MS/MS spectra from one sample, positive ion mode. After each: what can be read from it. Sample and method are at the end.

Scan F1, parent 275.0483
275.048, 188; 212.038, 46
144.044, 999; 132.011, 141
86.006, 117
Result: Ion C13H11N2O3S+, likely [M+H]+ of C13H10N2O3S; structure open. Estimated probability 0.97. Elutes at 6.5 min.
Possible structures for C13H10N2O3S [M+H]+ (probability): Indolokine A4, O=C(C1=NC(C(=O)O)CS1)c1c[nH]c2ccccc12 49% | other 51%

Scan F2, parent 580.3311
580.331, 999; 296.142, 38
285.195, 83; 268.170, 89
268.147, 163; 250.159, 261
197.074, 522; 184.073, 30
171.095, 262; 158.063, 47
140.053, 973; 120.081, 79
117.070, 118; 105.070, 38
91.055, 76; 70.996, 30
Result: The ion is C32H46N5O3S+. Class: Carboxylic acids and derivatives. Estimated probability 0.97. Elutes at 6.6 min.

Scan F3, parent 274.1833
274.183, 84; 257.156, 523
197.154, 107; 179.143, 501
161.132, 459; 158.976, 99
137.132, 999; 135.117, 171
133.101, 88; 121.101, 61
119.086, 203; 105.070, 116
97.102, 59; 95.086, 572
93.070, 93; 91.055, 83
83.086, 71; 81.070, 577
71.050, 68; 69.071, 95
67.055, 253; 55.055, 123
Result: The ion is C14H28NO2S+. Estimated probability 0.96. Elutes at 6.3 min.

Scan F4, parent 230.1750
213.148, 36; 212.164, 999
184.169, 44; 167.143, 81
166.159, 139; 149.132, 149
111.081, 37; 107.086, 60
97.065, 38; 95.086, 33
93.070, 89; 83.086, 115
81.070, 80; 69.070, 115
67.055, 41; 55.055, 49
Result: Ion C12H24NO3+, likely [M+H]+ of C12H23NO3; structure open. Class: Fatty Acyls. Estimated probability 0.96. Elutes at 6.1 min.
Possible structures for C12H23NO3 [M+H]+ (probability): 12-amino-12-oxododecanoic acid, NC(=O)CCCCCCCCCCC(=O)O (in silico) 21% | other 79%

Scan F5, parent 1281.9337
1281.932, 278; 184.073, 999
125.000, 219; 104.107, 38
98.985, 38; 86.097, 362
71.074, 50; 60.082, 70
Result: Unassigned. Elutes at 12.4 min.

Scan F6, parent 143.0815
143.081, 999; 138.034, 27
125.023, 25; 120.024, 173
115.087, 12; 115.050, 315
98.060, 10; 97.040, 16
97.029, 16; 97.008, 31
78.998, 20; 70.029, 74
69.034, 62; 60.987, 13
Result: The ion is C6H11N2O2+. Possibly formed in the source. Estimated probability 0.96. Elutes at 6.1 min.

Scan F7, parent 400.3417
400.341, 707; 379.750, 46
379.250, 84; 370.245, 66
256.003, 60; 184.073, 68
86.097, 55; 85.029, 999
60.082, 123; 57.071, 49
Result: Fragments are those of a acylcarnitine. Mass fits CAR 16:0, C23H45NO4, as [M+H]+. The spectrum gives chain length, not branching or attachment site. Elutes at 10.2 min.

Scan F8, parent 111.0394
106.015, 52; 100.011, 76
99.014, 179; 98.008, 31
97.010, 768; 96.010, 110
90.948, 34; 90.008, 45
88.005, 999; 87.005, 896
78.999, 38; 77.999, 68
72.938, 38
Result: No annotation. Elutes at 9.7 min.

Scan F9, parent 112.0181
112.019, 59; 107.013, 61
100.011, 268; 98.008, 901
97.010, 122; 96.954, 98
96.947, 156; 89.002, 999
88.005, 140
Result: No confident match or formula. Elutes at 13.3 min.

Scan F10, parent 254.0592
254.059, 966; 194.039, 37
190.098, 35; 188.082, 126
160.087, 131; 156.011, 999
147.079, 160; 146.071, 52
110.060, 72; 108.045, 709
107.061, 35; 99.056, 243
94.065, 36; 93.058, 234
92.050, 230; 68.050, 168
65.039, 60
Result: The ion is C10H12N3O3S+. Class: Benzene and substituted derivatives. Estimated probability 1.00. Elutes at 5.9 min.

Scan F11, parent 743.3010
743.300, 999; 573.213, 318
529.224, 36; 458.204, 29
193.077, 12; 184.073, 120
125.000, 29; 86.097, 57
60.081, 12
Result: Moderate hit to Ritonavir, N(C(=O)N(C)Cc1csc(C(C)C)n1)C(C(=O)NC(Cc1ccccc1)CC(O)C(Cc1ccccc1)NC(=O)OCc1cncs1)C(C)C; C37H48N6O5S2 as [M+Na]+. The formula is firmer than the structure. Class: Organic acids and derivatives > Carboxylic acids and derivatives. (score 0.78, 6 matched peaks). Elutes at 9.4 min.

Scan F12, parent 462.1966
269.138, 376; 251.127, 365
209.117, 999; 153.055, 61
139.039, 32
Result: Ion C20H32NO11+, likely [M+NH4]+ of C20H28O11; structure open. Estimated probability 0.97. Elutes at 6.8 min.

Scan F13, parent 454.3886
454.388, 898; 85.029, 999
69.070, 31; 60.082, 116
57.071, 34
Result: The ion is C27H52NO4+. Class: Fatty Acyls. Estimated probability 1.00. Elutes at 11.7 min.

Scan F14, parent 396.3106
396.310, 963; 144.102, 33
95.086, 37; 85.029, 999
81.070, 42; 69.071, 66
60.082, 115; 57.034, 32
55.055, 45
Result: The ion is C23H42NO4+. Class: Fatty Acyls. Estimated probability 1.00. Elutes at 8.5 min.

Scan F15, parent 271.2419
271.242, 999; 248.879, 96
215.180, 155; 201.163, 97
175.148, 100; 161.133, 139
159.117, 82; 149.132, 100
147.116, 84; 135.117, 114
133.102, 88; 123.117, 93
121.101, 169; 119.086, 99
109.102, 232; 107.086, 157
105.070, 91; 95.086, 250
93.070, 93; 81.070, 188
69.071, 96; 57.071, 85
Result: The ion is C20H31+. Estimated probability 1.00. Elutes at 8.2 min.

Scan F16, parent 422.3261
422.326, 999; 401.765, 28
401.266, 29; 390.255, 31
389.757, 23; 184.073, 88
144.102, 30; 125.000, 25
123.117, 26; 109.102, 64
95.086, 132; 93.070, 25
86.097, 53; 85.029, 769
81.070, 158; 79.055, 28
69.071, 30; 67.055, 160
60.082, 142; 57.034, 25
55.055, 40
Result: The ion is C25H44NO4+. Class: Fatty Acyls. Estimated probability 1.00. Elutes at 8.9 min.

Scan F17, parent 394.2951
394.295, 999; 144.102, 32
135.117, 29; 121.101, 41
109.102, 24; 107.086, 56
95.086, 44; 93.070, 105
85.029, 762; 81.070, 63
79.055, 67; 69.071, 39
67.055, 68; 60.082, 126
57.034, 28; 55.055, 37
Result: The ion is C23H40NO4+. Class: Fatty Acyls. Estimated probability 1.00. Elutes at 8.1 min.

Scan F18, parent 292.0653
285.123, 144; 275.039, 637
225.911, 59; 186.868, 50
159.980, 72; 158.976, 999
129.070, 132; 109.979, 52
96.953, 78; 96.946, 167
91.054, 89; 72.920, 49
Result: The ion is C16H16Cl2N+. Estimated probability 1.00. Elutes at 6.2 min.

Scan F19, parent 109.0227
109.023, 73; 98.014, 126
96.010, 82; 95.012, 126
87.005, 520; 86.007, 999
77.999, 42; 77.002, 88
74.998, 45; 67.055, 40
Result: Unassigned. Elutes at 10.6 min.

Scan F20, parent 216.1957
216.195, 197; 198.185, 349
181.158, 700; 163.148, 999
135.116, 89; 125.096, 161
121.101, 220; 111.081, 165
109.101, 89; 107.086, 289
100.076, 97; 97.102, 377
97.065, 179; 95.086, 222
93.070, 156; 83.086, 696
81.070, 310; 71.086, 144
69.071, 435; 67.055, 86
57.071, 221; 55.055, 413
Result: The ion is C12H26NO2+. Class: Fatty Acyls. Estimated probability 1.00. Elutes at 6.2 min.

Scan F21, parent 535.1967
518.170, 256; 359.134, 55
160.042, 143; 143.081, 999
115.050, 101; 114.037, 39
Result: [M+NH4]+, C23H27N5O7S, C(=O)(O)C1N2C(=O)C(NC(=O)C(NC(=O)N3CCN(CC)C(=O)C3=O)c3ccccc3)C2SC1(C)C, piperacillin [level 2] A positional isomer or stereoisomer could give the same spectrum. Belongs to Carboxylic acids and derivatives. Elutes at 6.1 min.

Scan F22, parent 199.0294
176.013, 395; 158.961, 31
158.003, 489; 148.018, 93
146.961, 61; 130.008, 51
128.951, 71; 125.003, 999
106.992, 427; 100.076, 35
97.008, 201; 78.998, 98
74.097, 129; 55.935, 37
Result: No annotation. Elutes at 7.8 min.

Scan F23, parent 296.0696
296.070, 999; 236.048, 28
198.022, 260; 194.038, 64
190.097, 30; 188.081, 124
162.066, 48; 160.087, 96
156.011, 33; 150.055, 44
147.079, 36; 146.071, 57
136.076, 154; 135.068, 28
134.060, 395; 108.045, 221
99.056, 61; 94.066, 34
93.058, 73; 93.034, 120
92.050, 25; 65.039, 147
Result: Acetyl-sulfamethoxazole, C12H13N3O4S, [M+H]+, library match (level 2). SMILES CC(=O)Nc1ccc(S(=O)(=O)Nc2cc(C)on2)cc1. Class: Benzenoids / Benzene and substituted derivatives. Elutes at 5.9 min.

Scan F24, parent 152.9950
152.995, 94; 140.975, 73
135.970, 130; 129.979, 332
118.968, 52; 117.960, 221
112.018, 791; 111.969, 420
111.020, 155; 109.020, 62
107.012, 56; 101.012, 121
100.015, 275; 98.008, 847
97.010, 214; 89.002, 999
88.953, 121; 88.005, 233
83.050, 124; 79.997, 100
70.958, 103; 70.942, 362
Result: No annotation. Elutes at 9.1 min.

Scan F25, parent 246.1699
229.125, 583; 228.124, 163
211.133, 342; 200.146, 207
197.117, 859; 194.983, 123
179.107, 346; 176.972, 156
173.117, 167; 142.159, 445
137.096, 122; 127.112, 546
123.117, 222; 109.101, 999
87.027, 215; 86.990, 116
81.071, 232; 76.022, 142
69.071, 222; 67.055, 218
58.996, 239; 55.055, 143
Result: The ion is C12H24NO4+. Estimated probability 0.99. Elutes at 6.7 min.

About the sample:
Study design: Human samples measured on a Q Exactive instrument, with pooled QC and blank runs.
This injection: run type: pooled QC; method: Q Exactive
Title: data grenoble-08-06-2020-blabla
Keywords: chu
Accession: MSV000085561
